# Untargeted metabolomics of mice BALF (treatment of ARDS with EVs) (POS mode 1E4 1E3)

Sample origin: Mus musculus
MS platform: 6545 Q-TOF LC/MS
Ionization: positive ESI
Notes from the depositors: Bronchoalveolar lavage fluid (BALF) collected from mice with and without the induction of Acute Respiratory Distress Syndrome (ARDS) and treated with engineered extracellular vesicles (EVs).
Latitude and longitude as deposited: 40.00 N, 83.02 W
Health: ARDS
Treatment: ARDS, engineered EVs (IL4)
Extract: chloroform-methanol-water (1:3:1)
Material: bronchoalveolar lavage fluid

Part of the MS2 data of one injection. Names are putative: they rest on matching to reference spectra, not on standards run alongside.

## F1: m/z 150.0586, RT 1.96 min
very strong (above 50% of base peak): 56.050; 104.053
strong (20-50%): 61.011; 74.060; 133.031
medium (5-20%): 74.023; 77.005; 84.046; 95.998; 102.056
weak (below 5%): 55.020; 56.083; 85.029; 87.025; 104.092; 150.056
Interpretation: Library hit: Methionine; C5H11NO2S; [M+H]+; CSCCC(N)C(=O)O. No standard was run, so an isomer is possible. Class: Organic acids and derivatives / Carboxylic acids and derivatives.
Annotated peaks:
  133.031: C5H9O2S+ (loss of NH3)
  104.053: C4H10NS+ (loss of CH2O2)
  102.056: C4H8NO2+ (loss of CH4S)
  85.029: C4H5O2+ (loss of CH7NS)
  74.060: C3H8NO+ (loss of C2H4OS)
  74.023: C2H4NO2+ (loss of C3H8S)
  61.011: C2H5S+ (loss of C3H7NO2)
  56.050: C3H6N+ (loss of C2H6O2S)

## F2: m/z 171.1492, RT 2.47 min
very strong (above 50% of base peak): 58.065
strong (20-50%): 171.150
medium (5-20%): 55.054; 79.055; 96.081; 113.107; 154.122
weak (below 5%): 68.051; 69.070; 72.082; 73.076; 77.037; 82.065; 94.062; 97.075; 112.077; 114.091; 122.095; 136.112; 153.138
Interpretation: C9H19N2O+; most likely C9H18N2O as [M+H]+. No structure assigned.
Structure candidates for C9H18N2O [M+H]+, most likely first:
  CC1(C)CC(=NO)CC(C)(C)N1: 38%
  something else: 62%
Annotated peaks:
  171.150: precursor
  153.138: C9H17N2+ (loss of H2O)
  113.107: C6H13N2+ (loss of C3H6O)
  96.081: C6H10N+ (loss of C3H9NO)
  79.055: C6H7+ (loss of C3H12N2O)
  58.065: C3H8N+ (loss of C6H11NO)
  55.054: C4H7+ (loss of C5H12N2O)

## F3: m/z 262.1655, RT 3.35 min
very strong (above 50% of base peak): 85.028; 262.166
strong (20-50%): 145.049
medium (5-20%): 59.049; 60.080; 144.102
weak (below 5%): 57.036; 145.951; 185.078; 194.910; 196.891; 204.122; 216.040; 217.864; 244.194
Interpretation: CAR 5:0;O, C12H23NO5, [M+H]+; acylcarnitine by its class-specific fragments. The places of the oxygens and of any double bond are not determined.
Annotated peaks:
  262.166: precursor
  145.049: C6H9O4+ (loss of C6H15NO)
  144.102: C7H14NO2+ (loss of C5H10O3)
  85.028: C4H5O2+ (loss of C8H19NO3)
  60.080: C3H10N+
  59.049: C3H7O+

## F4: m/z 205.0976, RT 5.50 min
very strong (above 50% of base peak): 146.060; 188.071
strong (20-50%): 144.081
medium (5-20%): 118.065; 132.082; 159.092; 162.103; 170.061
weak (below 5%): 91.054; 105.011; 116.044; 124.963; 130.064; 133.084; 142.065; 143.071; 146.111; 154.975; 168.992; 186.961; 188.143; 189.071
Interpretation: C11H12N2O2, seen as [M+H]+. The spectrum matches Tryptophan, NC(Cc1c[nH]c2ccccc12)C(=O)O (MSI level 2). Ambiguous: O=C(O)CNCc1c[nH]c2ccccc12 fits too. (Organoheterocyclic compounds / Indoles and derivatives).
Annotated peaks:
  188.071: C11H10NO2+ (loss of NH3)
  170.061: C11H8NO+ (loss of H2O + NH3)
  159.092: C10H11N2+ (loss of CH2O2)
  146.060: C9H8NO+ (loss of C2H5NO)
  144.081: C10H10N+ (loss of CH3NO2)
  142.065: C10H8N+ (loss of CH5NO2)
  130.064: C9H8N+ (loss of C2H5NO2)
  118.065: C8H8N+ (loss of C3H5NO2)
  91.054: C7H7+ (loss of C4H6N2O2)

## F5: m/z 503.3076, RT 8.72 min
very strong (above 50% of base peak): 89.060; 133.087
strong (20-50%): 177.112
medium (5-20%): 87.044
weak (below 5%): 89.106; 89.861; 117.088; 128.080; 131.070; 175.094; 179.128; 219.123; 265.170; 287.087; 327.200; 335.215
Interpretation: Neutral formula C22H46O12 ([M+H]+); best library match undecaethylene glycol, SMILES OCCOCCOCCOCCOCCOCCOCCOCCOCCOCCOCCO. Isomers are not excluded. Class: Organic oxygen compounds > Organooxygen compounds.
Annotated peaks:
  177.112: C8H17O4+ (*CCOCCOCCOCCO)
  133.087: C6H13O3+ (*CCOCCOCCO)
  131.070: C6H11O3+
  89.060: C4H9O2+ (*CCOCCO)
  87.044: C4H7O2+

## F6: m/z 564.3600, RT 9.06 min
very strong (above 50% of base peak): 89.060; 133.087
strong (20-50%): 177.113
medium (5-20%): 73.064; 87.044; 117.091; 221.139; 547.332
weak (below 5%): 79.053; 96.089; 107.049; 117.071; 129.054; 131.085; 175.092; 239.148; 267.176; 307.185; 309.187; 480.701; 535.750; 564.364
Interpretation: C24H50O13, [M+NH4]+: dodecaethylene glycol or an isomer (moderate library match). OCCOCCOCCOCCOCCOCCOCCOCCOCCOCCOCCOCCO. Belongs to Organic oxygen compounds > Organooxygen compounds.
Annotated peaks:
  564.364: precursor
  547.332: C24H51O13+ (loss of NH3)
  221.139: C10H21O5+
  133.087: C6H13O3+
  117.091: C6H13O2+
  89.060: C4H9O2+
  87.044: C4H7O2+
  73.064: C4H9O+

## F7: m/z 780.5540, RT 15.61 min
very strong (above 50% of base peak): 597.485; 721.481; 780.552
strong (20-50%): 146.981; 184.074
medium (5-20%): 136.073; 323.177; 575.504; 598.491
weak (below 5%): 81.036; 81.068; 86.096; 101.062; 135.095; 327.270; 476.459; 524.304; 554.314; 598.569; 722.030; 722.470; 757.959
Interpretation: C42H80NNaO8P+; most likely C42H80NO8P as [M+Na]+. No structure assigned. Class: Glycerophospholipids.
Annotated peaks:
  780.552: precursor
  721.481: C39H71NaO8P+ (loss of C3H9N)
  327.270: C23H35O+
  136.073: C6H11NNaO+
  86.096: C5H12N+

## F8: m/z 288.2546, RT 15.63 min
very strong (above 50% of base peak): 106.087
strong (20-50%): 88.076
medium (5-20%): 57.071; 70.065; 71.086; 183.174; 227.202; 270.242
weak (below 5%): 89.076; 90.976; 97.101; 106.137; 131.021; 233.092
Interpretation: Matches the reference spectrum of Lauryl diethanolamide. Formula C16H33NO3, ion [M+H]+, structure CCCCCCCCCCCC(=O)N(CCO)CCO. Chain, branch and double-bond positions are not determined. Class: Lipids and lipid-like molecules / Fatty Acyls.
Annotated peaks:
  270.242: C16H32NO2+ (loss of H2O)
  106.087: C4H12NO2+ (loss of C12H22O)
  88.076: C4H10NO+
  71.086: C5H11+
  70.065: C4H8N+
  57.071: C4H9+

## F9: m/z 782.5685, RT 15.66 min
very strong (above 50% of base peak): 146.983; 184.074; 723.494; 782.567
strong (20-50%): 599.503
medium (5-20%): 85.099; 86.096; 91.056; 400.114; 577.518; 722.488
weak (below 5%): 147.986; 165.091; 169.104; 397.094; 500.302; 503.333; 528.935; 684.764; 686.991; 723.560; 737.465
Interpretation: Composition C42H82NNaO8P+; not identified further. Class: Glycerophospholipids.
Annotated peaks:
  782.567: precursor
  723.494: C39H73NaO8P+ (loss of C3H9N)
  165.091: C10H13O2+
  146.983: C2H5NaO4P+
  86.096: C5H12N+

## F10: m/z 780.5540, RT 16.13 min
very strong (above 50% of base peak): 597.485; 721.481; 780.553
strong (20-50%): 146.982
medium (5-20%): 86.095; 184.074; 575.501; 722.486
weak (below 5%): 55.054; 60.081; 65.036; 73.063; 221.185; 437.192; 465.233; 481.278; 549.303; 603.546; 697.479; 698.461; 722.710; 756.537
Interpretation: C42H80NNaO8P+; most likely C42H80NO8P as [M+Na]+. No structure assigned. Class: Glycerophospholipids.
Annotated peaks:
  780.553: precursor
  721.481: C39H71NaO8P+ (loss of C3H9N)
  575.501: C35H68NaO4+
  146.982: C2H5NaO4P+
  60.081: C3H10N+
  55.054: C4H7+

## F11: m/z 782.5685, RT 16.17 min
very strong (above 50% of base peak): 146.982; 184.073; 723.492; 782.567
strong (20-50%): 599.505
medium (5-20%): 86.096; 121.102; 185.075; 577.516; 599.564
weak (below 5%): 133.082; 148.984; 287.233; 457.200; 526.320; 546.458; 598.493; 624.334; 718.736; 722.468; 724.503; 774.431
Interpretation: Composition C42H82NNaO8P+; not identified further. Class: Glycerophospholipids.
Annotated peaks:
  782.567: precursor
  723.492: C39H73NaO8P+ (loss of C3H9N)
  599.505: C39H67O4+ (loss of C3H15NNaO4P)
  598.493: C33H70NNaO4P+ (loss of C9H12O4)
  577.516: C35H70NaO4+
  146.982: C2H5NaO4P+
  121.102: C9H13+
  86.096: C5H12N+

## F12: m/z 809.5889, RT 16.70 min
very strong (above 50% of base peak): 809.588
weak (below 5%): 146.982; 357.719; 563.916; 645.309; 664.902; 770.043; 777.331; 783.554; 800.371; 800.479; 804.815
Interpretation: No annotation.

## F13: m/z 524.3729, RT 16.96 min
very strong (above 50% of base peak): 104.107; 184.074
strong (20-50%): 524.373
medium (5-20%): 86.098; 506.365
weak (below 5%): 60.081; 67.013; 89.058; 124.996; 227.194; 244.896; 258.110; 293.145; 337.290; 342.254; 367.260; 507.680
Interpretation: lysophosphatidylcholine; LPC 18:0; C26H54NO7P; [M+H]+.
Annotated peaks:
  524.373: precursor
  184.074: C5H15NO4P+
  104.107: C5H14NO+
